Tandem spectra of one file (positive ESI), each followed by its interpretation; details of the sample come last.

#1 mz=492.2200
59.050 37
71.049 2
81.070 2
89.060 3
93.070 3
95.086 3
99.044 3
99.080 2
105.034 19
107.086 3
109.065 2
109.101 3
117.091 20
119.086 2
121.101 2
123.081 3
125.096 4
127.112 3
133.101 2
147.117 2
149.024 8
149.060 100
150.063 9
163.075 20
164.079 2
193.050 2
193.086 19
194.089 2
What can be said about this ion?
Ion C25H34NO9+, likely [M+NH4]+ of C25H30O9; structure open. Likely class: Benzene and substituted derivatives. (p = 0.96). RT = 213 s

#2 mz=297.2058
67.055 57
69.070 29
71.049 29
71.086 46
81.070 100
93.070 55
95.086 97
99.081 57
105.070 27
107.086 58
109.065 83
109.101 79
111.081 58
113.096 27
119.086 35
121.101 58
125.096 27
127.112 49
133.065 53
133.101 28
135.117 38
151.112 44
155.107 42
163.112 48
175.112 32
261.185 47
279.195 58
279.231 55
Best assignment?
Fragment formulas: 109.101 C8H13+, 109.065 C7H9O+, 95.086 C7H11+, 81.070 C6H9+. Level 3: related to FA 18:3;O, with +O -CH2 (+1.9793 Da). (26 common, 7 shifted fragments) Formula C17H28O4, [M+H]+. The scaffold is a hypothesis. RT = 213 s

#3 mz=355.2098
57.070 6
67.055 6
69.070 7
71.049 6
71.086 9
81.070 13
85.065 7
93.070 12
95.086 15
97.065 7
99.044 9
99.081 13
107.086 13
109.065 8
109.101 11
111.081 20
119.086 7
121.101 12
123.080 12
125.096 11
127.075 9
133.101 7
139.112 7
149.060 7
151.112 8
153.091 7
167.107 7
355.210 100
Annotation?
Ion formula probably C19H31O6+. This ion alone may not settle the call. (p = 0.78). RT = 214 s

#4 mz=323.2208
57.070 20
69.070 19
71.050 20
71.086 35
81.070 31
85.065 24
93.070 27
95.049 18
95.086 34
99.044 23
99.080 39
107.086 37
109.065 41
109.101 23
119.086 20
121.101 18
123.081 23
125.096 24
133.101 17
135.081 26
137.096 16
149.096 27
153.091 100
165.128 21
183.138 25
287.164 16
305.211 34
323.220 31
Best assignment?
Assigned ions: 153.091 C9H13O2+, 109.065 C7H9O+, 107.086 C8H11+, 99.080 C6H11O+. Composition C19H31O4+; not identified further. (p = 0.99). RT = 216 s

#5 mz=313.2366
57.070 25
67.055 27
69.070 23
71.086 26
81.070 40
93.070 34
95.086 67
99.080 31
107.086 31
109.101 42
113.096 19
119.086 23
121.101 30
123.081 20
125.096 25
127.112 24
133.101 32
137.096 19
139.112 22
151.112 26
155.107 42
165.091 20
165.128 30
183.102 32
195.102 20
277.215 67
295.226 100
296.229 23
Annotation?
Composition C18H33O4+; not identified further. (p = 1.00). RT = 217 s

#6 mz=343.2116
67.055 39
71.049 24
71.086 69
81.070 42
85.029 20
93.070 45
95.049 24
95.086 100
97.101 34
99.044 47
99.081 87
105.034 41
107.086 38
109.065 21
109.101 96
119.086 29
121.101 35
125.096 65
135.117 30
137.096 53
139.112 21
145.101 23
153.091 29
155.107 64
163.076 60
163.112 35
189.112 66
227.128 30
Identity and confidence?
Ion C18H31O6+, likely [M+H]+ of C18H30O6; structure open. (p = 0.86). RT = 219 s

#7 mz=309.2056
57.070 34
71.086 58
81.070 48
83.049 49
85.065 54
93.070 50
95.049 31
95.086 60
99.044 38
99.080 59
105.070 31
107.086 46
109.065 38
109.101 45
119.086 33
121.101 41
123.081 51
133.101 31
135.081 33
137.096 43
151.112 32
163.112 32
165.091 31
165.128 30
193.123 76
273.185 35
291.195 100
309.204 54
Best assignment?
No confident match or formula. RT = 220 s

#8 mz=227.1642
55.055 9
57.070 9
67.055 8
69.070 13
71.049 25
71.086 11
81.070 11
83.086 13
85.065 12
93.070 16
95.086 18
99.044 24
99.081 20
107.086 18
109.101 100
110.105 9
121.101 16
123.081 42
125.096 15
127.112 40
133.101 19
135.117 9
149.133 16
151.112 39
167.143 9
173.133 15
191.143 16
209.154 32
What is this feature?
Fragment formulas: 151.112 C10H15O+, 127.112 C8H15O+, 109.101 C8H13+. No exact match. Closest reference: 7-methylidene-10-oxo-4-propan-2-ylundec-5-enoic acid, C=C(C=CC(CCC(=O)O)C(C)C)CCC(C)=O ([M+H]+ 253.1798), shifted by -26.0157 (-C2H2). 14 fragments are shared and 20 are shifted. So [M+H]+ of C13H22O3. The formula is firmer than the structure. RT = 223 s

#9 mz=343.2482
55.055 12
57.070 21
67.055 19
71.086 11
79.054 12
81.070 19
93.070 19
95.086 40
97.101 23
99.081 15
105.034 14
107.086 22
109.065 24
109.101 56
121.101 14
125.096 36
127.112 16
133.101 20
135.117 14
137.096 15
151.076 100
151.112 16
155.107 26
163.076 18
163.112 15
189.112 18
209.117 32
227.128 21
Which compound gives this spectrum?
Composition C19H35O5+; not identified further. (p = 1.00). RT = 224 s

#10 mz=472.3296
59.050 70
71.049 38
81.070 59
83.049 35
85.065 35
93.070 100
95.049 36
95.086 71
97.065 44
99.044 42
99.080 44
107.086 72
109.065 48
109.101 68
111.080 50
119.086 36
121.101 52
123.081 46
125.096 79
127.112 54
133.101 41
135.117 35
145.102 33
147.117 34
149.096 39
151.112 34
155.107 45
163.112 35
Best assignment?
Assigned ions: 107.086 C8H11+, 93.070 C7H9+. C25H46NO7+ fits the precursor and fragments; [M+NH4]+ of C25H42O7. Structure not assigned. RT = 226 s

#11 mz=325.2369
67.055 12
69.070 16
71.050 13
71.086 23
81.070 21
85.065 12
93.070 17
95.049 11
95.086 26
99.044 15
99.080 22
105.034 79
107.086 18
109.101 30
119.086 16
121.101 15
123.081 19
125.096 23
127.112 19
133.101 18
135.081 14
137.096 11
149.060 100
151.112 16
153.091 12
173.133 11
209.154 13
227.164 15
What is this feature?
Main product ions: 149.060 C9H9O2+, 109.101 C8H13+, 105.034 C7H5O+, 95.086 C7H11+. Ion C19H33O4+, likely [M+H]+ of C19H32O4; structure open. (p = 0.98). RT = 227 s

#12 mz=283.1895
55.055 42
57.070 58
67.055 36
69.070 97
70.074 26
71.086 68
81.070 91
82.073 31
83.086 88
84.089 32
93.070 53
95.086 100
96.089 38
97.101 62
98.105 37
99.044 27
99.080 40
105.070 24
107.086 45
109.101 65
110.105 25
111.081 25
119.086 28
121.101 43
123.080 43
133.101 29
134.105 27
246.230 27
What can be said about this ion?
Fragment formulas: 109.101 C8H13+, 95.086 C7H11+, 83.086 C6H11+, 81.070 C6H9+, 71.086 C5H11+, 69.070 C5H9+. Composition C16H27O4+; not identified further. (p = 0.99). RT = 228 s

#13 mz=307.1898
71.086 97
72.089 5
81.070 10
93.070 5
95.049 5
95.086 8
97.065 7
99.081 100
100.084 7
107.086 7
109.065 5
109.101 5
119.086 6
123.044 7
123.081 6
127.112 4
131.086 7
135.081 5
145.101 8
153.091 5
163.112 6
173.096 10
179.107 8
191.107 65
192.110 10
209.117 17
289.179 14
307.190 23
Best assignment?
Main product ions: 289.179 C18H25O3+, 209.117 C12H17O3+, 191.107 C12H15O2+, 173.096 C12H13O+, 99.081 C6H11O+, 71.086 C5H11+. Composition C18H27O4+; not identified further. (p = 1.00). RT = 231 s

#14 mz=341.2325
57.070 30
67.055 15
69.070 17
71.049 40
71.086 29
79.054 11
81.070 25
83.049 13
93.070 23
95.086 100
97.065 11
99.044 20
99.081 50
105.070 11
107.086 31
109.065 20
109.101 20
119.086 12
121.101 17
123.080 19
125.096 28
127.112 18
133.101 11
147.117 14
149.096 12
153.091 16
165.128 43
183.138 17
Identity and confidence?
Peaks explained: 99.081 C6H11O+, 95.086 C7H11+. Composition C19H33O5+; not identified further. (p = 0.98). RT = 233 s

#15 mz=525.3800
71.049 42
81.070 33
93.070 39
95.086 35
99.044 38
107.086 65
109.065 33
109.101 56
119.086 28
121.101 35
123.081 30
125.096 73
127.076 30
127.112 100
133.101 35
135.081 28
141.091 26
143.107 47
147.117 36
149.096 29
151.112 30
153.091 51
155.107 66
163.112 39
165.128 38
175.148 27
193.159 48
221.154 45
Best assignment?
Fragment formulas: 155.107 C9H15O2+, 127.112 C8H15O+, 107.086 C8H11+. Ion C30H53O7+, likely [M+H]+ of C30H52O7; structure open. Likely class: Prenol lipids. (p = 0.91). RT = 234 s

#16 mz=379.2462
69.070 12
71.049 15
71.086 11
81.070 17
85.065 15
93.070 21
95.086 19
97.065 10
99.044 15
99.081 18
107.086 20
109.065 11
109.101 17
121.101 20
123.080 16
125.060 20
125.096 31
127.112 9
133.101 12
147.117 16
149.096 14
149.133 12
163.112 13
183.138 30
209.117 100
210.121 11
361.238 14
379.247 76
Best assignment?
Main product ions: 209.117 C12H17O3+, 183.138 C11H19O2+, 125.060 C7H9O2+, 107.086 C8H11+, 95.086 C7H11+, 93.070 C7H9+. Composition C22H35O5+; not identified further. (p = 1.00). RT = 234 s

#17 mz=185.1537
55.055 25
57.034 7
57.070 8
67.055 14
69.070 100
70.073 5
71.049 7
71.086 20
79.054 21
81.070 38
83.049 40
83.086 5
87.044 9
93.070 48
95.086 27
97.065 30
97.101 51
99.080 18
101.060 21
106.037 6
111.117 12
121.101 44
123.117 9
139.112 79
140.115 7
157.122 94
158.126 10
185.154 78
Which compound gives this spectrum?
Main product ions: 157.122 C9H17O2+, 69.070 C5H9+. Composition C11H21O2+; not identified further. (p = 0.99). RT = 236 s

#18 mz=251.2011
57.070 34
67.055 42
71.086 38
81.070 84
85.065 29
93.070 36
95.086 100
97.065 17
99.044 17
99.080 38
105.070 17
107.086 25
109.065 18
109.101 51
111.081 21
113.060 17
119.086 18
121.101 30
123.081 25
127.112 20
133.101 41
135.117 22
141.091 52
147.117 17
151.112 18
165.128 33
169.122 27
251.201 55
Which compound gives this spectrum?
Peaks explained: 95.086 C7H11+, 81.070 C6H9+. Composition C16H27O2+; not identified further. (p = 1.00). RT = 236 s

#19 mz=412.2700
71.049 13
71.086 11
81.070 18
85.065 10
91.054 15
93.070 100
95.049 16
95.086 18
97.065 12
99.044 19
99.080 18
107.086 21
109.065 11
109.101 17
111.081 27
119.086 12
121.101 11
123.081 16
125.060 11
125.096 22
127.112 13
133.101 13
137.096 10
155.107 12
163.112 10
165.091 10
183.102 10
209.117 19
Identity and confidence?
Assigned ions: 111.081 C7H11O+, 107.086 C8H11+, 99.044 C5H7O2+, 93.070 C7H9+. Formula only (level 4): C22H34O6, [M+NH4]+. RT = 238 s

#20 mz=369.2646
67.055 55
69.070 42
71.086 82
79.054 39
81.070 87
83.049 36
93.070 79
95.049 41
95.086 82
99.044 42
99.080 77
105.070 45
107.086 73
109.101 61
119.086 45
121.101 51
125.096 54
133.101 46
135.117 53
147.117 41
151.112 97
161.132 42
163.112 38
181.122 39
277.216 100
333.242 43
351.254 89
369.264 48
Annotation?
Main product ions: 351.254 C21H35O4+, 277.216 C18H29O2+, 151.112 C10H15O+, 95.086 C7H11+, 81.070 C6H9+, 71.086 C5H11+. Ion formula probably C21H37O5+. (p = 0.61). RT = 238 s

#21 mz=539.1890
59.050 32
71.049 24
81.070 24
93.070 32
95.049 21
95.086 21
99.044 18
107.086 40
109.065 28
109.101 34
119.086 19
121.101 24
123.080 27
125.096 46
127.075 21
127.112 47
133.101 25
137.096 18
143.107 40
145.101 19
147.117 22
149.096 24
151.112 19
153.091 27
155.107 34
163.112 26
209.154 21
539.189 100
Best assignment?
Ion C27H32NaO10+, likely [M+Na]+ of C27H32O10; structure open. Likely class: Benzene and substituted derivatives. This ion alone may not settle the call. (p = 0.90). RT = 241 s

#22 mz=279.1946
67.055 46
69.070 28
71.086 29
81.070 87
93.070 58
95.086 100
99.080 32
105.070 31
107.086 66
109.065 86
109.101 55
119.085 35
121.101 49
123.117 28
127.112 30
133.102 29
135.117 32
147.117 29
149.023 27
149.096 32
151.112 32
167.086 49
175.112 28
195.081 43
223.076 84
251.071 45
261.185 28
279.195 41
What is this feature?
Fragment formulas: 109.065 C7H9O+, 107.086 C8H11+, 95.086 C7H11+, 81.070 C6H9+. Composition C17H27O3+; not identified further. (p = 0.99). RT = 243 s

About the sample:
Source: Homo sapiens
Acquired on: Q Exactive
Time: day 3
Material: oral cavity swab
Method: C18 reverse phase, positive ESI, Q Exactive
Extract: ethanol-water (9:1)
MassIVE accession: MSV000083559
